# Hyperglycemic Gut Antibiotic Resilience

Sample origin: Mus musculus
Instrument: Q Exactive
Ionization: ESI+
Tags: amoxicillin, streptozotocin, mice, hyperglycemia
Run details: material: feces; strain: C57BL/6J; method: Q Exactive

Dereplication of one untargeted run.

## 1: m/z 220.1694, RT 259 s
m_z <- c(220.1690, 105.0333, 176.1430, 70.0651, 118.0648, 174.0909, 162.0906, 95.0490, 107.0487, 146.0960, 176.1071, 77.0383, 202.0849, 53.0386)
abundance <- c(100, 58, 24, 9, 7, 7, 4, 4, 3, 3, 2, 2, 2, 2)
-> Ion C14H22NO+, likely [M+H]+ of C14H21NO; structure open. (p = 0.84).
Annotated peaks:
- 70.0651 C4H8N+
- 95.0490 C6H7O+
- 105.0333 C7H5O+
- 107.0487 C7H7O+
- 118.0648 C8H8N+
- 146.0960 C10H12N+ (C4H10O lost)
- 162.0906 C10H12NO+ (C4H10 lost)
- 176.1430 C12H18N+ (C2H4O lost)
- 220.1690 C14H22NO+ precursor

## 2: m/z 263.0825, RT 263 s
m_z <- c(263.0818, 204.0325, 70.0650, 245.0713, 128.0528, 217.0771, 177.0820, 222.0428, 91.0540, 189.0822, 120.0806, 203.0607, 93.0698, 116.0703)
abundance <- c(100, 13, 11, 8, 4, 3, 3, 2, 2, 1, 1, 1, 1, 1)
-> Ion C13H12FN2O3+, likely [M+H]+ of C13H11FN2O3; structure open. Likely class: Quinolines and derivatives. (p = 0.94).
Possible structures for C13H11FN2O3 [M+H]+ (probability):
- Nc1cc2c(cc1F)c(=O)c(C(=O)O)cn2C1CC1 0.35
- other 0.65
Annotated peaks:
- 70.0650 C4H8N+
- 91.0540 C7H7+
- 120.0806 C8H10N+
- 177.0820 C10H10FN2+ (C3H2O3 lost)
- 189.0822 C11H10FN2+ (C2H2O3 lost)
- 203.0607 C11H8FN2O+ (C2H4O2 lost)
- 204.0325 C10H5FN2O2+•
- 217.0771 C12H10FN2O+ (CH2O2 lost)
- 222.0428 C10H7FN2O3+•
- 245.0713 C13H10FN2O2+ (H2O lost)
- 263.0818 C13H12FN2O3+ precursor

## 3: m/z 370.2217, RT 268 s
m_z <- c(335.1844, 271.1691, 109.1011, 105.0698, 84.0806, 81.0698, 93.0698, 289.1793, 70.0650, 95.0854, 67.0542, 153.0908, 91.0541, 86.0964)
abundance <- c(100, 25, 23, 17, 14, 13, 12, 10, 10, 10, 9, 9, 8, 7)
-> Ion formula probably C19H32NO6+. (p = 0.72).
Annotated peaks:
- 67.0542 C5H7+
- 81.0698 C6H9+
- 91.0541 C7H7+
- 93.0698 C7H9+
- 95.0854 C7H11+
- 105.0698 C8H9+
- 109.1011 C8H13+
- 153.0908 C9H13O2+
- 271.1691 C18H23O2+ (CH9NO4 lost)
- 289.1793 C18H25O3+ (CH7NO3 lost)
- 335.1844 C19H27O5+ (H2O + NH3 lost)

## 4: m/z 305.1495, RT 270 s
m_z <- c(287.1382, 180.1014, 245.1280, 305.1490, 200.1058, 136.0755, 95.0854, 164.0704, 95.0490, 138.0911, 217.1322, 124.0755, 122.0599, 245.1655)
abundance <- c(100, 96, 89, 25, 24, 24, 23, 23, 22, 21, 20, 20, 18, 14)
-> Ion C16H21N2O4+, likely [M+H]+ of C16H20N2O4; structure open. (p = 0.78).
Annotated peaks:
- 95.0490 C6H7O+
- 95.0854 C7H11+
- 122.0599 C7H8NO+
- 124.0755 C7H10NO+
- 136.0755 C8H10NO+
- 138.0911 C8H12NO+
- 164.0704 C9H10NO2+
- 180.1014 C10H14NO2+
- 200.1058 C13H14NO+
- 217.1322 C13H17N2O+ (C3H4O3 lost)
- 245.1280 C14H17N2O2+ (C2H4O2 lost)
- 287.1382 C16H19N2O3+ (H2O lost)
- 305.1490 C16H21N2O4+ precursor

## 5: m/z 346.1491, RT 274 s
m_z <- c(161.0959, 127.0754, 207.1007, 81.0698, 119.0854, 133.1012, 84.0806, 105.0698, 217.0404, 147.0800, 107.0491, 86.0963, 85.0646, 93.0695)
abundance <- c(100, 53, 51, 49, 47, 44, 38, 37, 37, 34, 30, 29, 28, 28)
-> Ion formula C15H24NO8+; adduct and structure open. (p = 0.99).
Annotated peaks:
- 81.0698 C6H9+
- 85.0646 C5H9O+
- 93.0695 C7H9+
- 105.0698 C8H9+
- 107.0491 C7H7O+
- 119.0854 C9H11+
- 127.0754 C7H11O2+
- 133.1012 C10H13+
- 147.0800 C10H11O+
- 161.0959 C11H13O+
- 207.1007 C12H15O3+

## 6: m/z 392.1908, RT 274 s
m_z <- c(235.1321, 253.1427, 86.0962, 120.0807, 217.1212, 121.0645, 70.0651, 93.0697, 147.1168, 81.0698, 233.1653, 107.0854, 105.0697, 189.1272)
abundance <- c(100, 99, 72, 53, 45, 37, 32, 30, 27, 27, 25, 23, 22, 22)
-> Ion formula C17H30NO9+; adduct and structure open. (p = 0.98).
Annotated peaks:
- 81.0698 C6H9+
- 93.0697 C7H9+
- 105.0697 C8H9+
- 107.0854 C8H11+
- 121.0645 C8H9O+
- 147.1168 C11H15+
- 189.1272 C13H17O+
- 217.1212 C14H17O2+
- 235.1321 C14H19O3+
- 253.1427 C14H21O4+

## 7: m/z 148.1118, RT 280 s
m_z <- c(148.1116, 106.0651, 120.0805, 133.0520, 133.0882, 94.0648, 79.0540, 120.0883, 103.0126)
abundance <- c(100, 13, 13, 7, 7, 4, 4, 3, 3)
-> Ion formula C10H14N+; adduct and structure open. (p = 1.00).
Annotated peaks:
- 79.0540 C6H7+ (C4H7N lost)
- 94.0648 C6H8N+ (C4H6 lost)
- 106.0651 C7H8N+ (C3H6 lost)
- 120.0805 C8H10N+ (C2H4 lost)
- 148.1116 C10H14N+ precursor

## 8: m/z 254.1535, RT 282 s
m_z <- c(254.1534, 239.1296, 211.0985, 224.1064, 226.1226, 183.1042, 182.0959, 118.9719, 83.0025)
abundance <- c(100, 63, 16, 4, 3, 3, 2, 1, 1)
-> Ion C17H20NO+, likely [M+H]+ of C17H19NO; structure open. (p = 0.72).
Annotated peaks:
- 211.0985 C14H13NO+•
- 224.1064 C15H14NO+ (C2H6 lost)
- 226.1226 C15H16NO+ (C2H4 lost)
- 239.1296 C16H17NO+•
- 254.1534 C17H20NO+ precursor

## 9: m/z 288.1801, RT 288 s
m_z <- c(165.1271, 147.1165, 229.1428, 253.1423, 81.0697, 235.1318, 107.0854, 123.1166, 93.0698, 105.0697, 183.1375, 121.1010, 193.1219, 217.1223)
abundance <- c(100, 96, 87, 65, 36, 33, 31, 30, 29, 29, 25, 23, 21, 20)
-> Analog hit: a known compound | NC(CCCCCC(=O)O)CCCCC(=O)O | [M+H]+ | delta +42.0106 | +C2H2O. That gives C14H25NO5 ([M+H]+). The link is tentative.
Annotated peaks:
- 81.0697 C6H9+
- 93.0698 C7H9+
- 105.0697 C8H9+
- 107.0854 C8H11+
- 121.1010 C9H13+
- 123.1166 C9H15+
- 147.1165 C11H15+
- 165.1271 C11H17O+
- 193.1219 C12H17O2+ (C2H9NO3 lost)
- 217.1223 C14H17O2+ (H9NO3 lost)
- 229.1428 C12H21O4+ (C2H5NO lost)
- 235.1318 C14H19O3+ (2 H2O + NH3 lost)
- 253.1423 C14H21O4+ (H2O + NH3 lost)

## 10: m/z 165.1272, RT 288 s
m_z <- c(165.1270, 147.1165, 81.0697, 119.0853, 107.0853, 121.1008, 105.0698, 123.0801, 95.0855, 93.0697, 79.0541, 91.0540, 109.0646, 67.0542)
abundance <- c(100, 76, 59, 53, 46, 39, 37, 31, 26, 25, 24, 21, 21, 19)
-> Ion formula C11H17O+; adduct and structure open. Likely class: Organooxygen compounds. (p = 1.00).
Annotated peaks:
- 67.0542 C5H7+ (C6H10O lost)
- 79.0541 C6H7+ (C5H10O lost)
- 81.0697 C6H9+ (C5H8O lost)
- 91.0540 C7H7+ (C4H10O lost)
- 93.0697 C7H9+ (C4H8O lost)
- 95.0855 C7H11+ (C4H6O lost)
- 105.0698 C8H9+ (C3H8O lost)
- 107.0853 C8H11+ (C3H6O lost)
- 109.0646 C7H9O+ (C4H8 lost)
- 119.0853 C9H11+ (C2H6O lost)
- 121.1008 C9H13+ (C2H4O lost)
- 123.0801 C8H11O+ (C3H6 lost)
- 147.1165 C11H15+ (H2O lost)
- 165.1270 C11H17O+ precursor

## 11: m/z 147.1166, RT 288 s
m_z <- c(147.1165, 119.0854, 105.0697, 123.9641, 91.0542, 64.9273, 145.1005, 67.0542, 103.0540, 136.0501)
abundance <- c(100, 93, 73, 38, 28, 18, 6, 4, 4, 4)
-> Ion formula C11H15+; adduct and structure open. (p = 0.98).
Possible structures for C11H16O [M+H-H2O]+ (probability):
- p-tert-Butylbenzyl alcohol, CC(C)(C)c1ccc(CO)cc1 0.35
- 2-tert-butyl-4-methylidenecyclohexa-2,5-dien-1-ol, C=C1C=CC(O)C(C(C)(C)C)=C1 0.05
- other 0.60
Annotated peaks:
- 67.0542 C5H7+ (C6H8 lost)
- 91.0542 C7H7+ (C4H8 lost)
- 103.0540 C8H7+ (C3H8 lost)
- 105.0697 C8H9+ (C3H6 lost)
- 119.0854 C9H11+ (C2H4 lost)
- 147.1165 C11H15+ precursor

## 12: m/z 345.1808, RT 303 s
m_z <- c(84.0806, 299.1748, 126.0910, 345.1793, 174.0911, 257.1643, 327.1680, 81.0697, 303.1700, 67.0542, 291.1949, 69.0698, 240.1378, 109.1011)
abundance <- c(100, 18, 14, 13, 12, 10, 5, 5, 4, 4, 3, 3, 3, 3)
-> Ion formula probably C19H25N2O4+. (p = 0.54).
Annotated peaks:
- 81.0697 C6H9+
- 84.0806 C5H10N+
- 126.0910 C7H12NO+
- 174.0911 C11H12NO+
- 257.1643 C16H21N2O+ (C3H4O3 lost)
- 299.1748 C18H23N2O2+ (CH2O2 lost)
- 327.1680 C19H23N2O3+ (H2O lost)
- 345.1793 C19H25N2O4+ precursor

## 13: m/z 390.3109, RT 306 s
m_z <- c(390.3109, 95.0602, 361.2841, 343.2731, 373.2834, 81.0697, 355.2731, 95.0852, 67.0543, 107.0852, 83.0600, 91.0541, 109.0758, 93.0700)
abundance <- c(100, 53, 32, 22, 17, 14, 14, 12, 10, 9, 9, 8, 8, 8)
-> Ion formula C23H40N3O2+; adduct and structure open. (p = 0.95).
Annotated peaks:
- 67.0543 C5H7+
- 81.0697 C6H9+
- 83.0600 C4H7N2+
- 91.0541 C7H7+
- 93.0700 C7H9+
- 95.0602 C5H7N2+
- 95.0852 C7H11+
- 107.0852 C8H11+
- 109.0758 C6H9N2+
- 343.2731 C22H35N2O+ (CH5NO lost)
- 355.2731 C23H35N2O+ (H2O + NH3 lost)
- 361.2841 C22H37N2O2+ (CH3N lost)
- 373.2834 C23H37N2O2+ (NH3 lost)
- 390.3109 C23H40N3O2+ precursor

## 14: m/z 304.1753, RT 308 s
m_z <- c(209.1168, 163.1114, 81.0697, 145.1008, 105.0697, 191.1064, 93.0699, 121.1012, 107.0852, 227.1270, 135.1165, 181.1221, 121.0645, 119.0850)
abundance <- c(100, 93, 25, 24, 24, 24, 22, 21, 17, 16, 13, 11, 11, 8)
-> Ion C14H26NO6+, likely [M+NH4]+ of C14H22O6; structure open. (p = 0.99).
Annotated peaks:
- 81.0697 C6H9+
- 93.0699 C7H9+
- 105.0697 C8H9+
- 107.0852 C8H11+
- 119.0850 C9H11+
- 121.0645 C8H9O+
- 121.1012 C9H13+
- 135.1165 C10H15+
- 145.1008 C11H13+
- 163.1114 C11H15O+
- 181.1221 C11H17O2+
- 191.1064 C12H15O2+
- 209.1168 C12H17O3+ (C2H9NO3 lost)
- 227.1270 C12H19O4+ (C2H7NO2 lost)

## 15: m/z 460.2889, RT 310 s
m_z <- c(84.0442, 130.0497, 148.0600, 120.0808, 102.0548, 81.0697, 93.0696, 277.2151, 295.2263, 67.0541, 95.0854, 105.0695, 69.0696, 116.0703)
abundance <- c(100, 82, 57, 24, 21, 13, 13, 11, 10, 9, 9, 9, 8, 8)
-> Ion C23H42NO8+, likely [M+H]+ of C23H41NO8; structure open. (p = 0.91).
Annotated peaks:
- 67.0541 C5H7+
- 69.0696 C5H9+
- 81.0697 C6H9+
- 84.0442 C4H6NO+
- 93.0696 C7H9+
- 95.0854 C7H11+
- 102.0548 C4H8NO2+
- 105.0695 C8H9+
- 116.0703 C5H10NO2+
- 120.0808 C8H10N+
- 130.0497 C5H8NO3+
- 148.0600 C5H10NO4+
- 277.2151 C18H29O2+
- 295.2263 C18H31O3+

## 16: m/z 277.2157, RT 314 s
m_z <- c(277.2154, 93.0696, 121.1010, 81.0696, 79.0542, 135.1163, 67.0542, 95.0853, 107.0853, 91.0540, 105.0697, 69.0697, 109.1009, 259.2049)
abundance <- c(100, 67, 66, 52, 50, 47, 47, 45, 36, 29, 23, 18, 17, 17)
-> Ion formula C18H29O2+; adduct and structure open. Likely class: Fatty Acyls. (p = 1.00).
Annotated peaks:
- 67.0542 C5H7+
- 69.0697 C5H9+
- 79.0542 C6H7+
- 81.0696 C6H9+
- 91.0540 C7H7+
- 93.0696 C7H9+
- 95.0853 C7H11+
- 105.0697 C8H9+
- 107.0853 C8H11+
- 109.1009 C8H13+
- 121.1010 C9H13+
- 135.1163 C10H15+
- 259.2049 C18H27O+ (H2O lost)
- 277.2154 C18H29O2+ precursor

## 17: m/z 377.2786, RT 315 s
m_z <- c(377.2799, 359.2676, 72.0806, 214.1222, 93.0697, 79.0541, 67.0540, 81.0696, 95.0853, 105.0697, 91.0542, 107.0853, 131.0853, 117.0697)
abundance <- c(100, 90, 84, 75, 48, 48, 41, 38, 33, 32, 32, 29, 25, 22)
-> Ion formula probably C22H37N2O3+. (p = 0.74).
Annotated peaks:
- 67.0540 C5H7+
- 72.0806 C4H10N+
- 79.0541 C6H7+
- 81.0696 C6H9+
- 91.0542 C7H7+
- 93.0697 C7H9+
- 95.0853 C7H11+
- 105.0697 C8H9+
- 107.0853 C8H11+
- 117.0697 C9H9+
- 131.0853 C10H11+
- 359.2676 C22H35N2O2+ (H2O lost)
- 377.2799 C22H37N2O3+ precursor

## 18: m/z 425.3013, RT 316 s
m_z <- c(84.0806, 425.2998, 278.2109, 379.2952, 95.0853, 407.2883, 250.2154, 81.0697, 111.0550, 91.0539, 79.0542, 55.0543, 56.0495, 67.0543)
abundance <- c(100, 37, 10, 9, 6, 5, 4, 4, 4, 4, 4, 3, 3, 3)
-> Formula only (level 4): C23H40N2O5, [M+H]+.
Annotated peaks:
- 81.0697 C6H9+
- 84.0806 C5H10N+
- 95.0853 C7H11+
- 111.0550 C5H7N2O+
- 250.2154 C16H28NO+
- 278.2109 C17H28NO2+
- 379.2952 C22H39N2O3+ (CH2O2 lost)
- 407.2883 C23H39N2O4+ (H2O lost)
- 425.2998 C23H41N2O5+ precursor

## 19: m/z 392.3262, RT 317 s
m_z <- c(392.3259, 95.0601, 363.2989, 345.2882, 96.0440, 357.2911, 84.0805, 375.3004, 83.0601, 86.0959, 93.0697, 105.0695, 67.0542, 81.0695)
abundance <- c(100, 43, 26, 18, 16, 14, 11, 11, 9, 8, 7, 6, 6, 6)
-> Ion formula probably C23H42N3O2+. (p = 0.54).
Annotated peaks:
- 67.0542 C5H7+
- 81.0695 C6H9+
- 83.0601 C4H7N2+
- 84.0805 C5H10N+
- 86.0959 C5H12N+
- 93.0697 C7H9+
- 95.0601 C5H7N2+
- 96.0440 C5H6NO+
- 105.0695 C8H9+
- 345.2882 C22H37N2O+ (CH5NO lost)
- 363.2989 C22H39N2O2+ (CH3N lost)
- 375.3004 C23H39N2O2+ (NH3 lost)
- 392.3259 C23H42N3O2+ precursor

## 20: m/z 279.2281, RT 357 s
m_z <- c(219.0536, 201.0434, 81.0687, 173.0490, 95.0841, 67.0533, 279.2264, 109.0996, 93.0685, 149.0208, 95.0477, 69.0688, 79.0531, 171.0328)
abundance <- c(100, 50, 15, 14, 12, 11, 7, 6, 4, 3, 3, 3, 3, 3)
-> Unknown.

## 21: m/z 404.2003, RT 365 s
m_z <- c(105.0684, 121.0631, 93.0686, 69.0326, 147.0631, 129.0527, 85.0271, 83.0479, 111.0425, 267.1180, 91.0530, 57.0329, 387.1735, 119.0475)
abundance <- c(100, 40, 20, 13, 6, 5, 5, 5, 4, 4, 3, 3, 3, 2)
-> Unknown.

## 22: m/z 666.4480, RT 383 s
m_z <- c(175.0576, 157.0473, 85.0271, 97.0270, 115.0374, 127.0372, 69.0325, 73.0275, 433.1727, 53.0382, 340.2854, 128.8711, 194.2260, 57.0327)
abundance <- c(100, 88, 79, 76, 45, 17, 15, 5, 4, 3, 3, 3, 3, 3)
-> No confident match or formula.

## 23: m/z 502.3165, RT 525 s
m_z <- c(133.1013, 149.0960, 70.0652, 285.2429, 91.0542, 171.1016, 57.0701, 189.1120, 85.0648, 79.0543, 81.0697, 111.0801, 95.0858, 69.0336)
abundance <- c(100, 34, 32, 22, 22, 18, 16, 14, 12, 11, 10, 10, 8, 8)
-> Ion formula C29H44NO6+; adduct and structure open. (p = 1.00).
Annotated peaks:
- 57.0701 C4H9+
- 69.0336 C4H5O+
- 79.0543 C6H7+
- 81.0697 C6H9+
- 85.0648 C5H9O+
- 91.0542 C7H7+
- 95.0858 C7H11+
- 111.0801 C7H11O+
- 133.1013 C10H13+
- 149.0960 C10H13O+
- 171.1016 C9H15O3+
- 189.1120 C9H17O4+
- 285.2429 C17H33O3+

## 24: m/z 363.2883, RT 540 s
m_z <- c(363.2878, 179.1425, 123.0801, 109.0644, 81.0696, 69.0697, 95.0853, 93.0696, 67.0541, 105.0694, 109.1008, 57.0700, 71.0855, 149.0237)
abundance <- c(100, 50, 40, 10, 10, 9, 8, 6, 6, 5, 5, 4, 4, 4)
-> Ion formula C23H39O3+; adduct and structure open. (p = 1.00).
Annotated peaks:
- 57.0700 C4H9+
- 67.0541 C5H7+
- 69.0697 C5H9+
- 71.0855 C5H11+
- 81.0696 C6H9+
- 93.0696 C7H9+
- 95.0853 C7H11+
- 105.0694 C8H9+
- 109.0644 C7H9O+
- 109.1008 C8H13+
- 123.0801 C8H11O+
- 179.1425 C12H19O+
- 363.2878 C23H39O3+ precursor

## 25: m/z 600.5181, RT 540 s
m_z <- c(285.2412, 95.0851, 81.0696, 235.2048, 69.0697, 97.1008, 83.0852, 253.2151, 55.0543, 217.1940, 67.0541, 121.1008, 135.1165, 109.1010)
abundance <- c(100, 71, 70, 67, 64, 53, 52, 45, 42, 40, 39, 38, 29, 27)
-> Ion C35H70NO6+, likely [M+NH4]+ of C35H66O6; structure open. (p = 0.83).
Annotated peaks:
- 55.0543 C4H7+
- 67.0541 C5H7+
- 69.0697 C5H9+
- 81.0696 C6H9+
- 83.0852 C6H11+
- 95.0851 C7H11+
- 97.1008 C7H13+
- 109.1010 C8H13+
- 121.1008 C9H13+
- 135.1165 C10H15+
- 217.1940 C16H25+
- 235.2048 C16H27O+
- 253.2151 C16H29O2+
- 285.2412 C17H33O3+

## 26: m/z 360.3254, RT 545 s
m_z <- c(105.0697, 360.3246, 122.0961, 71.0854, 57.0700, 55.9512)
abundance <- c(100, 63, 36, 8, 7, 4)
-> Ion C24H42NO+, likely [M+H]+ of C24H41NO; structure open. (p = 0.98).
Possible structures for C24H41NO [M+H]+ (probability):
- C16 0 N-Acyl 2-phenylethylamine, CCCCCCCCCCCCCCCC(=O)NCCc1ccccc1 0.30
- other 0.70
Annotated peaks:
- 57.0700 C4H9+
- 71.0854 C5H11+
- 105.0697 C8H9+
- 122.0961 C8H12N+
- 360.3246 C24H42NO+ precursor

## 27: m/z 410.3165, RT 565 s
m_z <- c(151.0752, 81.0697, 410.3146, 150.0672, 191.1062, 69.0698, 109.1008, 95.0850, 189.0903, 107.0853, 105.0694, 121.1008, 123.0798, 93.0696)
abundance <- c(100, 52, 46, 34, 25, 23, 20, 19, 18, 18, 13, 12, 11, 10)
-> The ion is best explained as C28H42O2+.
Annotated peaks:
- 69.0698 C5H9+
- 81.0697 C6H9+
- 93.0696 C7H9+
- 95.0850 C7H11+
- 105.0694 C8H9+
- 107.0853 C8H11+
- 109.1008 C8H13+
- 121.1008 C9H13+
- 123.0798 C8H11O+
- 150.0672 C9H10O2+•
- 151.0752 C9H11O2+
- 189.0903 C12H13O2+
- 191.1062 C12H15O2+
- 410.3146 C28H42O2+ precursor

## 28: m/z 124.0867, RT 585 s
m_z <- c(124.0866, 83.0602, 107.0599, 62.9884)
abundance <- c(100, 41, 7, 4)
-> Ion formula C6H10N3+; adduct and structure open. (p = 1.00).
Annotated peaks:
- 83.0602 C4H7N2+ (C2H3N lost)
- 107.0599 C6H7N2+ (NH3 lost)
- 124.0866 C6H10N3+ precursor
